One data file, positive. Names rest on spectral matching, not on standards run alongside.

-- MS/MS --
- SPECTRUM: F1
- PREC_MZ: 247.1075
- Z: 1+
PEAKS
(96.0446, 2) = C5H6NO+
(110.0604, 6) = C6H8NO+
(111.0634, 5)
(114.0550, 6) = C5H8NO2+
(137.0599, 2) = C8H9O2+
(158.0598, 5) = C10H8NO+
(172.0390, 3) = C10H6NO2+
(172.0755, 12) = C11H10NO+
(175.1228, 7) = C11H15N2+
(183.1125, 4)
(185.1068, 10) = C12H13N2+
(186.0540, 7) = C11H8NO2+
(187.0787, 4)
(198.0543, 5) = C12H8NO2+
(201.0647, 3)
(201.1021, 9) = C12H13N2O+
(202.0492, 6) = C11H8NO3+
(216.0656, 5) = C12H10NO3+
(219.1125, 19) = C12H15N2O2+
(229.0969, 3) = C13H13N2O2+
(230.0447, 7)
(247.1077, 100) = C13H15N2O3+ precursor
ID: C13H15N2O3+; most likely C13H14N2O3 as [M+H]+. No structure assigned. Estimated probability 0.77. Eluted at 1.5 min.

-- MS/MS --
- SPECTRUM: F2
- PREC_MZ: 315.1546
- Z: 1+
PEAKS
(121.0645, 7) = C8H9O+
(140.0710, 6) = C7H10NO2+
(157.9872, 4)
(158.0809, 100) = C7H12NO3+
(222.0445, 4)
ID: The ion is C14H23N2O6+. Estimated probability 0.99. Eluted at 1.6 min.

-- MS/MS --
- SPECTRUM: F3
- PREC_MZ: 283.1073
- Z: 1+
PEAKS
(114.9614, 3)
(121.0283, 2)
(151.0623, 3)
(190.0495, 8) = C10H8NO3+
(238.0855, 4) = C15H12NO2+
(247.0872, 2)
(248.0703, 9) = C16H10NO2+
(255.1124, 33) = C15H15N2O2+
(265.0967, 30) = C16H13N2O2+
(266.0807, 69) = C16H12NO3+
(283.1071, 100) = C16H15N2O3+ precursor
ID: C16H15N2O3+; most likely C16H14N2O3 as [M+H]+. No structure assigned. Estimated probability 0.70. Eluted at 1.6 min.
Possible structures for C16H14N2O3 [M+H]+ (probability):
O=C1Nc2ccccc2C12NCCc1cc(O)c(O)cc12 (15%)
none of these (85%)

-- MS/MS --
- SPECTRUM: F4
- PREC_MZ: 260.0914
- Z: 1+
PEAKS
(121.0648, 100) = C8H9O+
(124.0393, 17) = C6H6NO2+
(140.0340, 9) = C6H6NO3+
(260.0909, 40) = C14H14NO4+ precursor
ID: C14H14NO4+; most likely C14H13NO4 as [M+H]+. No structure assigned. Estimated probability 0.91. Eluted at 1.6 min.

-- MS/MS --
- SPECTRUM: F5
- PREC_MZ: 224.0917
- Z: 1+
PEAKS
(58.0657, 3)
(121.0647, 7) = C8H9O+
(132.0806, 12) = C9H10N+
(165.0544, 100) = C9H9O3+
(178.0859, 79) = C10H12NO2+
(200.9721, 8)
(224.0947, 8)
ID: C11H14NO4+; most likely C11H13NO4 as [M+H]+. No structure assigned. Class: Carboxylic acids and derivatives. Estimated probability 0.95. Eluted at 1.6 min.

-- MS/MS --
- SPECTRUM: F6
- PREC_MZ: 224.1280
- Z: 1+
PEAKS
(121.0648, 5) = C8H9O+
(132.0806, 9) = C9H10N+
(165.0544, 100) = C9H9O3+
(178.0859, 49) = C10H12NO2+
(200.9720, 6)
(224.1277, 69) = C12H18NO3+ precursor
ID: The ion is C12H18NO3+. Estimated probability 0.97. Eluted at 1.6 min.

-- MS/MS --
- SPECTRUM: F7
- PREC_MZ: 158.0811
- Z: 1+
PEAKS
(70.0656, 43) = C4H8N+
(98.0603, 86) = C5H8NO+
(106.9921, 7)
(112.0758, 73) = C6H10NO+
(116.0706, 19) = C5H10NO2+
(125.0024, 22)
(140.0704, 74) = C7H10NO2+
(158.0809, 100) = C7H12NO3+ precursor
ID: C7H12NO3+; most likely C7H11NO3 as [M+H]+. No structure assigned. Estimated probability 0.93. Eluted at 1.7 min.

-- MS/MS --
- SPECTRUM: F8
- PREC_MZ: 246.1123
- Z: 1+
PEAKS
(95.0492, 2)
(108.0444, 3) = C6H6NO+
(110.0601, 55) = C6H8NO+
(113.0596, 8) = C6H9O2+
(119.0489, 6) = C8H7O+
(121.0648, 59) = C8H9O+
(126.0549, 38) = C6H8NO2+
(137.0596, 7) = C8H9O2+
(163.0383, 2)
(168.0649, 4) = C8H10NO3+
(170.0808, 2)
(200.0916, 7)
(214.0702, 3)
(246.1117, 100) = C14H16NO3+ precursor
ID: The ion is C14H16NO3+. Estimated probability 0.93. Eluted at 1.7 min.

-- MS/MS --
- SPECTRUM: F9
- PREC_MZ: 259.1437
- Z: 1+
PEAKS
(111.0552, 4) = C5H7N2O+
(121.0648, 92) = C8H9O+
(139.0864, 47) = C7H11N2O+
(231.1125, 11) = C13H15N2O2+
(241.0866, 11)
(259.1434, 100) = C15H19N2O2+ precursor
ID: C15H19N2O2+; most likely C15H18N2O2 as [M+H]+. No structure assigned. Estimated probability 0.97. Eluted at 1.7 min.
Possible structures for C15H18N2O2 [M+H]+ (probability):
4-[2-[(6-ethoxy-2-pyridinyl)amino]ethyl]phenol, CCOc1cccc(NCCc2ccc(O)cc2)n1 (19%)
none of these (81%)

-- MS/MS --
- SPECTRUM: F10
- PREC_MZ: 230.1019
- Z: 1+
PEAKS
(131.9741, 3)
(140.0702, 8) = C7H10NO2+
(170.0808, 86) = C8H12NO3+
(212.0914, 100) = C10H14NO4+
(230.1019, 23) = C10H16NO5+ precursor
ID: The ion is C10H16NO5+. Estimated probability 1.00. Eluted at 1.7 min.

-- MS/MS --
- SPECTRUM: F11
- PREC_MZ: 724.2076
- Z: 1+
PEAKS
(269.0817, 4)
(295.0594, 100) = C17H11O5+
(313.0697, 19) = C17H13O6+
(341.0654, 5) = C18H13O7+
(359.0756, 5) = C18H15O8+
(469.1140, 4)
(487.1225, 8) = C24H23O11+
(515.1190, 13) = C25H23O12+
ID: The ion is C32H38NO18+. Estimated probability 0.95. Eluted at 1.8 min.

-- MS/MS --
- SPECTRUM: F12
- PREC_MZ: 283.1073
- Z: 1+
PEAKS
(114.9614, 10)
(121.0284, 4) = C7H5O2+
(171.0233, 4)
(190.0490, 8) = C10H8NO3+
(219.0917, 3) = C15H11N2+
(220.0751, 10) = C15H10NO+
(238.0857, 4) = C15H12NO2+
(247.0858, 18) = C16H11N2O+
(248.0696, 8) = C16H10NO2+
(255.1122, 53) = C15H15N2O2+
(265.0968, 23) = C16H13N2O2+
(265.1236, 2)
(266.0805, 65) = C16H12NO3+
(283.1070, 100) = C16H15N2O3+ precursor
ID: C16H15N2O3+; most likely C16H14N2O3 as [M+H]+. No structure assigned. Estimated probability 0.70. Eluted at 1.9 min.
Possible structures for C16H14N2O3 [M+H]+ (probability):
O=C1Nc2ccccc2C12NCCc1cc(O)c(O)cc12 (15%)
none of these (85%)

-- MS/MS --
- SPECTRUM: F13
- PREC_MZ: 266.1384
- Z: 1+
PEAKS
(207.0648, 100) = C11H11O4+
(266.1381, 33) = C14H20NO4+ precursor
ID: The ion is C14H20NO4+. Estimated probability 0.96. Eluted at 1.9 min.

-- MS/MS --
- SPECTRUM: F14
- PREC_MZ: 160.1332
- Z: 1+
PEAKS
(58.0657, 6) = C3H8N+
(71.0861, 2) = C5H11+
(72.9376, 10)
(90.0551, 3) = C3H8NO2+
(90.9480, 8)
(100.1123, 41) = C6H14N+
(108.9583, 2)
(113.9637, 22)
(114.1278, 28) = C7H16N+
(117.9592, 1)
(118.9603, 2)
(125.9608, 1)
(131.9740, 15)
(141.9583, 5)
(148.9772, 3)
(160.1329, 100) = C8H18NO2+ precursor
ID: The ion is C8H18NO2+. Class: Carboxylic acids and derivatives. Estimated probability 1.00. Eluted at 2.0 min.

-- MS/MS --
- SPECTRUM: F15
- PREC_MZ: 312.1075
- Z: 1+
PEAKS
(132.0442, 100) = C8H6NO+
(150.0547, 26) = C8H8NO2+
(248.0807, 3)
(253.0842, 5)
(294.1315, 4)
(300.0058, 4)
ID: C14H18NO7+; most likely C14H17NO7 as [M+H]+. No structure assigned. Estimated probability 0.95. Eluted at 2.0 min.
Possible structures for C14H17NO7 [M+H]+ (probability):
Dhurrin, N#CC(OC1OC(CO)C(O)C(O)C1O)c1ccc(O)cc1 (28%)
OCC1OC(On2cc(O)c3ccccc32)C(O)C(O)C1O (7%)
N#CC(OC1OC(CO)C(O)C(O)C1O)c1cccc(O)c1 (3%)
none of these (62%)

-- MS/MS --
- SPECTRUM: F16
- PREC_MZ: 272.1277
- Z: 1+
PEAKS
(107.0492, 25) = C7H7O+ hydroxybenzyl
(121.0648, 4)
(123.0440, 5) = C7H7O2+
(143.0489, 2) = C10H7O+
(145.0648, 2) = C10H9O+
(152.0704, 2)
(161.0594, 12) = C10H9O2+
(237.0912, 2) = C16H13O2+
(255.0742, 2)
(255.1011, 44) = C16H15O3+
(272.1276, 100) = C16H18NO3+ precursor
ID: [M+H]+, C16H17NO3, Oc1ccc(CC2NCCc3cc(O)c(O)cc32)cc1, Higenamine [level 2]. Class: Organoheterocyclic compounds > Isoquinolines and derivatives. Eluted at 2.1 min.

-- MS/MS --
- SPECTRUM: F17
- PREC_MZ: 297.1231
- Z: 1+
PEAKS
(165.0783, 6) = C9H11NO2+•
(204.0651, 11) = C11H10NO3+
(238.0856, 10) = C15H12NO2+
(240.0651, 2) = C14H10NO3+
(248.0703, 12) = C16H10NO2+
(254.0806, 4) = C15H12NO3+
(261.1017, 7) = C17H13N2O+
(264.0888, 2)
(266.0808, 8) = C16H12NO3+
(269.1289, 2) = C16H17N2O2+
(279.1122, 40) = C17H15N2O2+
(297.1227, 100) = C17H17N2O3+ precursor
ID: C17H17N2O3+; most likely C17H16N2O3 as [M+H]+. No structure assigned. Estimated probability 0.82. Eluted at 2.2 min.

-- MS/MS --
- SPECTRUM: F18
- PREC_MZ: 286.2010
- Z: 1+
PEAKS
(71.0495, 4) = C4H7O+
(73.0289, 2)
(95.0495, 4) = C6H7O+
(107.0489, 2)
(113.0598, 37) = C6H9O2+
(121.0650, 4) = C8H9O+
(141.0545, 14) = C7H9O3+
(147.0802, 2)
(157.0857, 53) = C8H13O3+
(159.0650, 2) = C7H11O4+
(180.1017, 2)
(209.1171, 3) = C12H17O3+
(217.0158, 3)
(227.1273, 7) = C12H19O4+
(286.2007, 100) = C15H28NO4+ precursor
ID: The ion is C15H28NO4+. Estimated probability 0.99. Eluted at 2.5 min.

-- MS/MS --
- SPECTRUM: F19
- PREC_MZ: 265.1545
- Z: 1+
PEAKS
(72.0814, 4) = C4H10N+ (piece *CCCCN)
(89.1077, 10) = C4H13N2+ (piece *NCCCCN)
(115.0867, 4) = C5H11N2O+ (piece *C(=O)NCCCCN)
(177.0544, 100) = C10H9O3+ feruloyl acylium
(248.1272, 11) = C14H18NO3+
(265.1541, 50) = C14H21N2O3+ precursor
ID: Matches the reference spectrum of Feruloylputrescine. Formula C14H20N2O3, ion [M+H]+, structure COc1cc(C=CC(=O)NCCCCN)ccc1O. Belongs to Phenylpropanoids and polyketides > Cinnamic acids and derivatives. Eluted at 2.6 min.

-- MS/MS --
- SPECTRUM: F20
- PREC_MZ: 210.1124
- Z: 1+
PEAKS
(69.0702, 1) = C5H9+
(71.0859, 2) = C5H11+
(96.0447, 22) = C5H6NO+
(105.0696, 1)
(121.0650, 3) = C8H9O+
(140.0340, 19) = C6H6NO3+
(151.0755, 4) = C9H11O2+
(168.1460, 1)
(210.1122, 100) = C11H16NO3+ precursor
ID: The ion is C11H16NO3+. Estimated probability 0.98. Eluted at 2.6 min.

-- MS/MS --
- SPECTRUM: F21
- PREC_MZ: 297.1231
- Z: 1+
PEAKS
(62.8894, 1)
(73.9455, 1)
(138.0067, 1)
(162.0548, 13) = C9H8NO2+
(165.0787, 2)
(204.0657, 6) = C11H10NO3+
(220.0743, 1)
(236.0708, 1) = C15H10NO2+
(238.0860, 2) = C15H12NO2+
(248.0700, 1) = C16H10NO2+
(251.0692, 2) = C16H11O3+
(261.1014, 3) = C17H13N2O+
(266.0806, 4) = C16H12NO3+
(269.0814, 4)
(269.1271, 4)
(279.0672, 4)
(279.1123, 26) = C17H15N2O2+
(297.1226, 100) = C17H17N2O3+ precursor
ID: C17H17N2O3+; most likely C17H16N2O3 as [M+H]+. No structure assigned. Estimated probability 0.79. Eluted at 2.6 min.

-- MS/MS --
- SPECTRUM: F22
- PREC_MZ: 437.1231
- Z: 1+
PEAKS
(163.0388, 7) = C9H7O3+
(177.0706, 6) = C14H9+
(205.0643, 6) = C15H9O+
(255.1163, 6) = C20H15+
(257.1324, 100) = C20H17+
(273.1272, 18) = C20H17O+
(275.1428, 48) = C20H19O+
(285.1273, 73) = C21H17O+
(298.1587, 6)
(301.1219, 11) = C21H17O2+
(303.1371, 11) = C21H19O2+
(305.1155, 8)
(313.1202, 17)
(319.1323, 48) = C21H19O3+
(329.1159, 14)
(347.1276, 25) = C22H19O4+
(363.1223, 41) = C22H19O5+
(373.1058, 15) = C23H17O5+
(391.1178, 17) = C23H19O6+
(409.1295, 15)
(419.1121, 11) = C24H19O7+
(437.1269, 6) = C24H21O8+ precursor
ID: Formula only (level 4): ion C24H21O8+; adduct uncertain. Eluted at 2.8 min.

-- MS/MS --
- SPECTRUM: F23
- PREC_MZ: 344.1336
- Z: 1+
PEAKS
(85.0288, 13) = C4H5O2+
(97.0285, 3)
(127.0390, 6) = C6H7O3+
(132.0443, 29) = C8H6NO+
(145.0494, 8) = C6H9O4+
(147.0438, 55) = C9H7O2+
(164.0703, 100) = C9H10NO2+
(165.0544, 87) = C9H9O3+
(180.0862, 6) = C6H14NO5+
(182.0810, 49) = C9H12NO3+
(224.0909, 3)
(344.1343, 30) = C15H22NO8+ precursor
ID: The ion is C15H22NO8+. Estimated probability 0.99. Eluted at 3.1 min.

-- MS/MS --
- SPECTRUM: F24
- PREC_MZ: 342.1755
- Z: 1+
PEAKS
(85.0289, 4)
(99.0809, 8) = C6H11O+
(109.0649, 3)
(117.0911, 100) = C6H13O2+
(127.0753, 37) = C7H11O2+
(163.0962, 63) = C7H15O4+
ID: C13H28NO9+; most likely C13H24O9 as [M+NH4]+. No structure assigned. Class: Fatty Acyls. Estimated probability 0.98. Eluted at 3.1 min.

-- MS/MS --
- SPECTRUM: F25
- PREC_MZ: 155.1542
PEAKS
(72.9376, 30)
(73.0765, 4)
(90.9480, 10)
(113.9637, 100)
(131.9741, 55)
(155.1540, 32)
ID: Unassigned. Eluted at 3.1 min.

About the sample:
Sample origin: Solanum
Mass spectrometer: Q Exactive Plus
Preparation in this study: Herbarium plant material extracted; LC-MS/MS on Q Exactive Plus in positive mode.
Run details: material: herbarium plant specimen; method: positive mode, Q Exactive Plus
Project: RFA Herbarium Solanum samples 2018
MassIVE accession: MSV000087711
